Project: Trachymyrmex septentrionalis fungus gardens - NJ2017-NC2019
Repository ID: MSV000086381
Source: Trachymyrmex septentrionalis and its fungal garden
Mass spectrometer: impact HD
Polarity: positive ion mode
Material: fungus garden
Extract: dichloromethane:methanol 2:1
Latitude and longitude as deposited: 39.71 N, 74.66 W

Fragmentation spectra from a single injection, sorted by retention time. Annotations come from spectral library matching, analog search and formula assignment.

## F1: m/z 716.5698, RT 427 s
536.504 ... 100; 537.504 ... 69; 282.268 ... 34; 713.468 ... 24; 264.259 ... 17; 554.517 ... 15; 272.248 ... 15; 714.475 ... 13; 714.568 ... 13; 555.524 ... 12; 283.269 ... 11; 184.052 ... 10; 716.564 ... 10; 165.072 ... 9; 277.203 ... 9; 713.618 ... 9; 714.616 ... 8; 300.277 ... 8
[M+H]+ of HexCer 34:1;O3, C40H77NO9. (p = 0.91).
Peaks: 184.052 C12H8O2+•; 536.504 C34H66NO3+; 537.504 C38H65O+; 716.564 C40H78NO9+ precursor

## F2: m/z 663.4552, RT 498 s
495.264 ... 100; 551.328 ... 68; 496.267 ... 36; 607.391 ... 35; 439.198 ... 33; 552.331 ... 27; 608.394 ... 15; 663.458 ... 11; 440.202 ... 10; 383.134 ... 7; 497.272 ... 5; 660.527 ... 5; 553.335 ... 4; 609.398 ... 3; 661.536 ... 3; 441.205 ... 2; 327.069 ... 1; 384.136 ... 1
[M+H]+, C42H63O4P, CC(C)(C)c1ccc(OP(=O)(Oc2ccc(C(C)(C)C)cc2C(C)(C)C)Oc2ccc(C(C)(C)C)cc2C(C)(C)C)c(C(C)(C)C)c1, Tris(2,4-di-tert-butylphenyl)phosphate [level 2].
Peaks: 551.328 C34H48O4P+; 607.391 C38H56O4P+ (loss of C4H8); 663.458 C42H64O4P+ precursor

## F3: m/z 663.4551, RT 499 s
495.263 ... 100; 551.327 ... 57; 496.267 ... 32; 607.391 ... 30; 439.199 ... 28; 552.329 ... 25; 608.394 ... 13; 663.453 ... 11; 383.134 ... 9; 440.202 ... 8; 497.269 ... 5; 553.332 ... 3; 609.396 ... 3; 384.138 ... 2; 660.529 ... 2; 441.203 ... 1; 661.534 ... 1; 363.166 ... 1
Tris(2,4-di-tert-butylphenyl)phosphate, C42H63O4P, [M+H]+, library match (level 2). SMILES CC(C)(C)c1ccc(OP(=O)(Oc2ccc(C(C)(C)C)cc2C(C)(C)C)Oc2ccc(C(C)(C)C)cc2C(C)(C)C)c(C(C)(C)C)c1.
Peaks: 551.327 C34H48O4P+; 607.391 C38H56O4P+ (loss of C4H8); 663.453 C42H64O4P+ precursor

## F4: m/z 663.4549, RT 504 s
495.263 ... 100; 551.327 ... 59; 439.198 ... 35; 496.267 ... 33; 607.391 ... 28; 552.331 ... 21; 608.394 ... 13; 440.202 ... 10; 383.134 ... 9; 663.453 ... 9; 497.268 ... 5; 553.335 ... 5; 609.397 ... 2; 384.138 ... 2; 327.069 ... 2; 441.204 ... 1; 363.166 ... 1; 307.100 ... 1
[M+H]+, C42H63O4P, C(C)(C)(C)c1ccc(OP(=O)(Oc2ccc(C(C)(C)C)cc2C(C)(C)C)Oc2ccc(C(C)(C)C)cc2C(C)(C)C)c(C(C)(C)C)c1, Tris(2,4-di-tert-butylphenyl)phosphate [level 2].
Peaks: 551.327 C34H48O4P+; 607.391 C38H56O4P+ (loss of C4H8); 663.453 C42H64O4P+ precursor
